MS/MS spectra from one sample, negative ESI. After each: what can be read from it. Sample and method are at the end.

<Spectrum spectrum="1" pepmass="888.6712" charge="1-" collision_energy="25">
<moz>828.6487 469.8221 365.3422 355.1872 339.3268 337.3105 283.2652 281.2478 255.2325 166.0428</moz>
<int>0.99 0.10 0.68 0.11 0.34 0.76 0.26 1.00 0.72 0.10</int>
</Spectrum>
Lipid: PC 40:1 (C48H94NO8P, [M+HCOO]-). Elutes at 773 s.
Peak assignments: 255.2325 C16H31O2-; 281.2478 C18H33O2-; 337.3105 C22H41O2-; 339.3268 C22H43O2-; 365.3422 C24H45O2-; 828.6487 C47H91NO8P- (C2H4O2 lost)

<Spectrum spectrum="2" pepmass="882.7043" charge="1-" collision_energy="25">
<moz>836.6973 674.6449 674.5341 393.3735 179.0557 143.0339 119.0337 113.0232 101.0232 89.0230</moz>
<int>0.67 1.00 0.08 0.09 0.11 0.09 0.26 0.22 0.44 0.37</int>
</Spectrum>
The ion is C51H96NO10-. Class: Sphingolipids. Confidence 1.00. Elutes at 774 s.
Peak assignments: 143.0339 C6H7O4-; 179.0557 C6H11O6-; 393.3735 C26H49O2-; 674.6449 C44H84NO3-; 836.6973 C50H94NO8- (CH2O2 lost)

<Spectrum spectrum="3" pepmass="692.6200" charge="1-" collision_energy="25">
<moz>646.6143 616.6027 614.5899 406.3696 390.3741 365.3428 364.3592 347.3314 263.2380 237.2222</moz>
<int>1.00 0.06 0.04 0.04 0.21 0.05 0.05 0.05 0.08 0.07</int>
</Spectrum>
The ion is C43H82NO5-. Class: Sphingolipids. Confidence 1.00. Elutes at 775 s.
Peak assignments: 237.2222 C16H29O-; 263.2380 C18H31O-; 347.3314 C24H43O-; 364.3592 C24H46NO-; 365.3428 C24H45O2-; 390.3741 C26H48NO-; 406.3696 C26H48NO2-; 616.6027 C41H78NO2- (C2H4O3 lost); 646.6143 C42H80NO3- (CH2O2 lost)

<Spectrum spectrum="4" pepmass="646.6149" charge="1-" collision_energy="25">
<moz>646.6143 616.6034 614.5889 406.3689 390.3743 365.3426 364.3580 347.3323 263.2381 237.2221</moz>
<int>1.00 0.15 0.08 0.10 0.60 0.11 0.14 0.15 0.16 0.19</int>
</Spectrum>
The ion is C42H80NO3-. Class: Sphingolipids. Confidence 1.00. Elutes at 777 s.
Peak assignments: 237.2221 C16H29O-; 263.2381 C18H31O-; 347.3323 C24H43O-; 364.3580 C24H46NO-; 365.3426 C24H45O2-; 390.3743 C26H48NO-; 406.3689 C26H48NO2-; 614.5889 C41H76NO2- (CH4O lost); 616.6034 C41H78NO2- (CH2O lost); 646.6143 C42H80NO3- precursor

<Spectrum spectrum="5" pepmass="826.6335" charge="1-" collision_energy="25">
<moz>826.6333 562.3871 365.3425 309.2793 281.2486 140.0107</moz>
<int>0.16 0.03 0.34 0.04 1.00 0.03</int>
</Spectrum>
Fragments are those of a phosphatidylethanolamine. Mass fits PE 18:1_24:1, C47H90NO8P, as [M-H]-. Double-bond positions are not determined. Elutes at 777 s.
Peak assignments: 281.2486 C18H33O2-; 365.3425 C24H45O2-; 826.6333 C47H89NO8P- precursor

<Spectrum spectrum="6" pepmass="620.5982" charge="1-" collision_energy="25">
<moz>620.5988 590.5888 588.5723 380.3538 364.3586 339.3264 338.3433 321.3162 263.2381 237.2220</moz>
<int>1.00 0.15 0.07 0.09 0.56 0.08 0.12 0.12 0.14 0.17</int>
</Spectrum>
Tentative: Cer 40:1;O2 (C40H79NO3, [M-H]-). Belongs to ceramide. Elutes at 783 s.
Peak assignments: 237.2220 C16H29O-; 263.2381 C18H31O-; 321.3162 C22H41O-; 338.3433 C22H44NO-; 339.3264 C22H43O2-; 364.3586 C24H46NO-; 380.3538 C24H46NO2-; 588.5723 C39H74NO2- (CH4O lost); 590.5888 C39H76NO2- (CH2O lost); 620.5988 C40H78NO3- precursor

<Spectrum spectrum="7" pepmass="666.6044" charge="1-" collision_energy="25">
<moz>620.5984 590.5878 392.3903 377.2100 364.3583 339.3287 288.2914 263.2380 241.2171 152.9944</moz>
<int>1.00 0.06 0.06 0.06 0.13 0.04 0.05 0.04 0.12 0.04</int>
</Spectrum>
The ion is C41H80NO5-. Class: Sphingolipids. Confidence 1.00. Elutes at 785 s.
Peak assignments: 241.2171 C15H29O2-; 288.2914 C17H38NO2-; 364.3583 C24H46NO-; 392.3903 C26H50NO-; 590.5878 C39H76NO2- (C2H4O3 lost); 620.5984 C40H78NO3- (CH2O2 lost)

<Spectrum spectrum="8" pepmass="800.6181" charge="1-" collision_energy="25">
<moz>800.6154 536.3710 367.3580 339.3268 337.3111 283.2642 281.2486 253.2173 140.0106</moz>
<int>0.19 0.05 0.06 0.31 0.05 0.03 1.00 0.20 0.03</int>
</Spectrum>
Head-group and chain ions give phosphatidylethanolamine: PE 18:1_22:0, C45H88NO8P, [M-H]-. Chain lengths come from the fragments; sn-positions and double-bond positions are open. Elutes at 787 s.
Peak assignments: 253.2173 C16H29O2-; 281.2486 C18H33O2-; 337.3111 C22H41O2-; 339.3268 C22H43O2-; 367.3580 C24H47O2-; 536.3710 C27H55NO7P-; 800.6154 C45H87NO8P- precursor

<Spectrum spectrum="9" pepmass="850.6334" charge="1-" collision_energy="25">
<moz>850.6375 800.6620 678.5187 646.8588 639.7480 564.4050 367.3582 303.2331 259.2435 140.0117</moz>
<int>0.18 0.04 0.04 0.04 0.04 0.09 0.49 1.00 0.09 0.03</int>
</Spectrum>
phosphatidylethanolamine; PE 20:4_24:0; C49H90NO8P; [M-H]-. Elutes at 788 s.
Peak assignments: 259.2435 C19H31-; 303.2331 C20H31O2-; 367.3582 C24H47O2-; 850.6375 C49H89NO8P- precursor

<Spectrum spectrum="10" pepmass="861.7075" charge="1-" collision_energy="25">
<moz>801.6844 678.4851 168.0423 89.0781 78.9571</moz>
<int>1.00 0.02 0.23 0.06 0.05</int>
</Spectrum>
Lipid: SM 42:0;O2 (C47H97N2O6P, [M+HCOO]-). Elutes at 790 s.
Peak assignments: 168.0423 C4H11NO4P-; 801.6844 C46H94N2O6P- (C2H4O2 lost)

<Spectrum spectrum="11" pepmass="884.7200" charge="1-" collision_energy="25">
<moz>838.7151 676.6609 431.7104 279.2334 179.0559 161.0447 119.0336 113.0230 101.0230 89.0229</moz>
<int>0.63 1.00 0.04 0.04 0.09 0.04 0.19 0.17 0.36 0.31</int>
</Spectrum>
The ion is C51H98NO10-. Class: Sphingolipids. Confidence 0.97. Elutes at 798 s.
Peak assignments: 161.0447 C6H9O5-; 179.0559 C6H11O6-; 279.2334 C18H31O2-; 676.6609 C44H86NO3-; 838.7151 C50H96NO8- (CH2O2 lost)

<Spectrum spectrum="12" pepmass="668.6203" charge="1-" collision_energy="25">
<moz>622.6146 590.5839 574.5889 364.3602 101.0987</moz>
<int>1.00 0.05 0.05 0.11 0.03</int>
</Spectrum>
The ion is C41H82NO5-. Class: Sphingolipids. Confidence 1.00. Elutes at 800 s.
Peak assignments: 622.6146 C40H80NO3- (CH2O2 lost)

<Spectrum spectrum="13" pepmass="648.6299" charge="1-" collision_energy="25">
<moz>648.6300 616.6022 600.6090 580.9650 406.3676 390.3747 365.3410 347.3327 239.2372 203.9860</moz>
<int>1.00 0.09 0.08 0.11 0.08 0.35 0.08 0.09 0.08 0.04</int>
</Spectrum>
The ion is C42H82NO3-. Confidence 1.00. Elutes at 801 s.
Peak assignments: 239.2372 C16H31O-; 347.3327 C24H43O-; 390.3747 C26H48NO-; 406.3676 C26H48NO2-; 600.6090 C41H78NO- (CH4O2 lost); 616.6022 C41H78NO2- (CH4O lost); 648.6300 C42H82NO3- precursor

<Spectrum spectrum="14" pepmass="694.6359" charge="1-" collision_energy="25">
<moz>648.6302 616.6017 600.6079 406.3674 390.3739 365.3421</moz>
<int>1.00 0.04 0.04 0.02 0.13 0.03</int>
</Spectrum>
The ion is C43H84NO5-. Class: Sphingolipids. Confidence 1.00. Elutes at 801 s.
Peak assignments: 390.3739 C26H48NO-; 616.6017 C41H78NO2- (C2H6O3 lost); 648.6302 C42H82NO3- (CH2O2 lost)

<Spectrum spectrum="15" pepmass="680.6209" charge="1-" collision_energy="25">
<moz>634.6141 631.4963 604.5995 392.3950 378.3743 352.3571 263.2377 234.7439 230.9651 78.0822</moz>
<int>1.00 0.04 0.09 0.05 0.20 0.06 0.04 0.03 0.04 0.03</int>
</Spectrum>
The ion is C42H82NO5-. Confidence 1.00. Elutes at 810 s.
Peak assignments: 263.2377 C18H31O-; 378.3743 C25H48NO-; 634.6141 C41H80NO3- (CH2O2 lost)

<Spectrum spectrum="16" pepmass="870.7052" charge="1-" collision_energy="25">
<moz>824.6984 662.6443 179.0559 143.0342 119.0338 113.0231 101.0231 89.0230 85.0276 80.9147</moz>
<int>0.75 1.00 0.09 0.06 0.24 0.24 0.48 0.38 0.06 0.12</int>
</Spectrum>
The ion is C50H96NO10-. Class: Sphingolipids. Confidence 0.99. Elutes at 810 s.
Peak assignments: 143.0342 C6H7O4-; 179.0559 C6H11O6-; 662.6443 C43H84NO3-; 824.6984 C49H94NO8- (CH2O2 lost)

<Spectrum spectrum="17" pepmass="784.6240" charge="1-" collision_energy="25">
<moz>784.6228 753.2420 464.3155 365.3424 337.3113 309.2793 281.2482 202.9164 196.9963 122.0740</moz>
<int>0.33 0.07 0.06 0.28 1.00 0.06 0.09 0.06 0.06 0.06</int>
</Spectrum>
C45H87NO7P-; most likely C45H88NO7P as [M-H]-. No structure assigned. Confidence 0.95. Elutes at 812 s.
Peak assignments: 281.2482 C18H33O2-; 309.2793 C20H37O2-; 337.3113 C22H41O2-; 365.3424 C24H45O2-; 464.3155 C23H47NO6P-; 784.6228 C45H87NO7P- precursor

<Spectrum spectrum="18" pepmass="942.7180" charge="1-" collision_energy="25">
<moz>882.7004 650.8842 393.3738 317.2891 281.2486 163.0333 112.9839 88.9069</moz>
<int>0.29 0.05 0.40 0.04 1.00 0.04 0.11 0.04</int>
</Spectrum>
Fragments are those of a phosphatidylcholine. Mass fits PC 18:1_26:1, C52H100NO8P, as [M+HCOO]-. Elutes at 831 s.
Peak assignments: 281.2486 C18H33O2-; 393.3738 C26H49O2-

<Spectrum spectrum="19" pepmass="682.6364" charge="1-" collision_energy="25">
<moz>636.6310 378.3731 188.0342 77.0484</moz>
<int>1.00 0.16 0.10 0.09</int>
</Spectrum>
The ion is C42H84NO5-. Confidence 0.93. Elutes at 832 s.
Peak assignments: 378.3731 C25H48NO-; 636.6310 C41H82NO3- (CH2O2 lost)

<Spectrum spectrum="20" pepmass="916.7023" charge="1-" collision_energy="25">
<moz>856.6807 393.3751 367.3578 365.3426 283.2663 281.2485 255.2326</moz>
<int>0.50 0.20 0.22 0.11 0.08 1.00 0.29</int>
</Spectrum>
[M+HCOO]- of PC 42:1, C50H98NO8P (rule-based lipid annotation). Elutes at 832 s.
Peak assignments: 255.2326 C16H31O2-; 281.2485 C18H33O2-; 365.3426 C24H45O2-; 367.3578 C24H47O2-; 856.6807 C49H95NO8P- (C2H4O2 lost)

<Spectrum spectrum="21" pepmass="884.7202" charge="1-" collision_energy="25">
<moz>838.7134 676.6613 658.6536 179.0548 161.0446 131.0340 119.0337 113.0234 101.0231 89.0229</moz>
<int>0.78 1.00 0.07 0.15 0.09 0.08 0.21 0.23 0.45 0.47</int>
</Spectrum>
The ion is C51H98NO10-. Class: Sphingolipids. Confidence 0.97. Elutes at 838 s.
Peak assignments: 113.0234 C5H5O3-; 131.0340 C5H7O4-; 161.0446 C6H9O5-; 676.6613 C44H86NO3-; 838.7134 C50H96NO8- (CH2O2 lost)

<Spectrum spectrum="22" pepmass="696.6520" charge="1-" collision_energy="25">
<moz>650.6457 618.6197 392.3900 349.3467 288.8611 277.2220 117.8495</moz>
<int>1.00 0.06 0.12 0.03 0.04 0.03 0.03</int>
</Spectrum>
The ion is C43H86NO5-. Class: Sphingolipids. Confidence 1.00. Elutes at 859 s.
Peak assignments: 392.3900 C26H50NO-; 618.6197 C41H80NO2- (C2H6O3 lost); 650.6457 C42H84NO3- (CH2O2 lost)

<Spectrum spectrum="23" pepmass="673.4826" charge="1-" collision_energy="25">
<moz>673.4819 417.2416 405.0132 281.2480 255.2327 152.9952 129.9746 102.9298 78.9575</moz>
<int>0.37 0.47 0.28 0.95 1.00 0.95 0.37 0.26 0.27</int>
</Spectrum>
Level 3: PA 16:0_18:1 | C37H71O8P | [M-H]-. Elutes at 878 s.
Peak assignments: 152.9952 C3H6O5P-; 255.2327 C16H31O2-; 281.2480 C18H33O2-; 417.2416 C21H38O6P-; 673.4819 C37H70O8P- precursor

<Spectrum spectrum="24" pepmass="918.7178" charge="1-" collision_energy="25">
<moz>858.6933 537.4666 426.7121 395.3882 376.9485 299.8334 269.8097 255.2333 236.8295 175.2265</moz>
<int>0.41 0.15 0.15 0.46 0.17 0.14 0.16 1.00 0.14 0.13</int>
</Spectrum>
[M+HCOO]- of PC 16:0_26:0, C50H100NO8P (rule-based lipid annotation). Elutes at 886 s.
Peak assignments: 255.2333 C16H31O2-; 395.3882 C26H51O2-; 537.4666 C30H66O5P-; 858.6933 C49H97NO8P- (C2H4O2 lost)

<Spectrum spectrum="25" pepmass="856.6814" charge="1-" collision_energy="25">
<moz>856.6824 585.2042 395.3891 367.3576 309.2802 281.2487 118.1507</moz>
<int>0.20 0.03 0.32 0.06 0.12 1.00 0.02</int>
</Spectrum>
[M-H]- of PE 44:1, C49H96NO8P. Confidence 0.97. Elutes at 891 s.
Peak assignments: 281.2487 C18H33O2-; 309.2802 C20H37O2-; 367.3576 C24H47O2-; 395.3891 C26H51O2-; 856.6824 C49H95NO8P- precursor

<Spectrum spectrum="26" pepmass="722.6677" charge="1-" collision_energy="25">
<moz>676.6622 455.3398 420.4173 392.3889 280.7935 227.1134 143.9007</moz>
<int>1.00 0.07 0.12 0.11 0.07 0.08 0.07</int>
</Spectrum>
The ion is C45H88NO5-. Class: Sphingolipids. Confidence 1.00. Elutes at 892 s.
Peak assignments: 392.3889 C26H50NO-; 676.6622 C44H86NO3- (CH2O2 lost)

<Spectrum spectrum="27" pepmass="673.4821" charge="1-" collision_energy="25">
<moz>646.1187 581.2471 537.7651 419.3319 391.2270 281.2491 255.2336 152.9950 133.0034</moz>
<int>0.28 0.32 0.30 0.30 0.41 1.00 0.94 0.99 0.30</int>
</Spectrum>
Level 3: PA 16:0_18:1 | C37H71O8P | [M-H]-. Elutes at 901 s.
Peak assignments: 152.9950 C3H6O5P-; 255.2336 C16H31O2-; 281.2491 C18H33O2-

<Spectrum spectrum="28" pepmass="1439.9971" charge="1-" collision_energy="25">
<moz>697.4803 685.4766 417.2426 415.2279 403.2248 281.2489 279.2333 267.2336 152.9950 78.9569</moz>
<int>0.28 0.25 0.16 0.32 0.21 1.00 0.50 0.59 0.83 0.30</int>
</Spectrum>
Unassigned. Elutes at 942 s.

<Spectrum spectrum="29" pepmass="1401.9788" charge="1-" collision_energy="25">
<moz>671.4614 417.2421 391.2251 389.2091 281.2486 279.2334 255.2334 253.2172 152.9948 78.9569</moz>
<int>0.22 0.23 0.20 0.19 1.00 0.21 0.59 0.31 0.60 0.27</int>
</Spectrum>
No confident match or formula. Elutes at 953 s.

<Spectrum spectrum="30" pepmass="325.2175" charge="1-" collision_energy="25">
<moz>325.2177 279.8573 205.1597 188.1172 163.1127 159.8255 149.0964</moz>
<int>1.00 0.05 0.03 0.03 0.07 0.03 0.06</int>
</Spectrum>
The ion is C22H29O2-. Confidence 0.96. Elutes at 992 s.
Peak assignments: 149.0964 C10H13O- (C12H16O lost); 163.1127 C11H15O- (C11H14O lost); 205.1597 C14H21O- (C8H8O lost); 325.2177 C22H29O2- precursor

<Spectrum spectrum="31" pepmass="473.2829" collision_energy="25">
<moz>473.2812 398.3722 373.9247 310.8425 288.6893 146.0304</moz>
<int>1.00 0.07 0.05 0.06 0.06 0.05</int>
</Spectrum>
Unknown. Elutes at 1101 s.

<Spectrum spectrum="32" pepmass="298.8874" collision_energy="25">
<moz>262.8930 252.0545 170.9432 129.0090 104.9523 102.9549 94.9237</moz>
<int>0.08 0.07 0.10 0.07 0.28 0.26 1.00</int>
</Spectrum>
Unknown. Elutes at 1116 s.

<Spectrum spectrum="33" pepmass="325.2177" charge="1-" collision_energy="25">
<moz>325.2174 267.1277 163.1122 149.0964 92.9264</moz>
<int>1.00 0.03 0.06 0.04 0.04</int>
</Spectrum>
The ion is C22H29O2-. Confidence 0.91. Elutes at 1127 s.
Peak assignments: 149.0964 C10H13O- (C12H16O lost); 163.1122 C11H15O- (C11H14O lost); 325.2174 C22H29O2- precursor

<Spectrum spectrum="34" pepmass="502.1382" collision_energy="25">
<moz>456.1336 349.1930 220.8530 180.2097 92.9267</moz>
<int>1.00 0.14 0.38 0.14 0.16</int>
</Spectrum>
Unassigned. Elutes at 1147 s.

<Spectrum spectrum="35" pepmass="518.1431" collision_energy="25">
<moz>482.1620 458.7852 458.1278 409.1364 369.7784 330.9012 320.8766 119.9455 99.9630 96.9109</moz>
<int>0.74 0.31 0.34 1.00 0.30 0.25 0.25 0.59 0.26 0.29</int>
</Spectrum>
Unknown. Elutes at 1154 s.

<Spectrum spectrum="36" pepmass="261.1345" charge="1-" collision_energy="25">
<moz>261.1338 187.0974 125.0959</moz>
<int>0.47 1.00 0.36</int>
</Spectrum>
The ion is C12H21O6-. Confidence 1.00. Elutes at 1430 s.
Peak assignments: 187.0974 C9H15O4- (C3H6O2 lost); 261.1338 C12H21O6- precursor

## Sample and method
Species: Homo sapiens
Instrument: Thermo Q Exactive Orbitrap
Study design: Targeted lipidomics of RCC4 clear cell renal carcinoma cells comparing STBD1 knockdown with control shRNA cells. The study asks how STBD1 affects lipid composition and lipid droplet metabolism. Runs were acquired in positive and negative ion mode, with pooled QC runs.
Sample metadata: medium: DMEM with 10% fetal bovine serum; strain: RCC4; material: renal cancer cells; extract: methanol-chloroform lipid extraction; genotype: STBD1 knockdown (shSTBD1); method: negative ion mode
Title: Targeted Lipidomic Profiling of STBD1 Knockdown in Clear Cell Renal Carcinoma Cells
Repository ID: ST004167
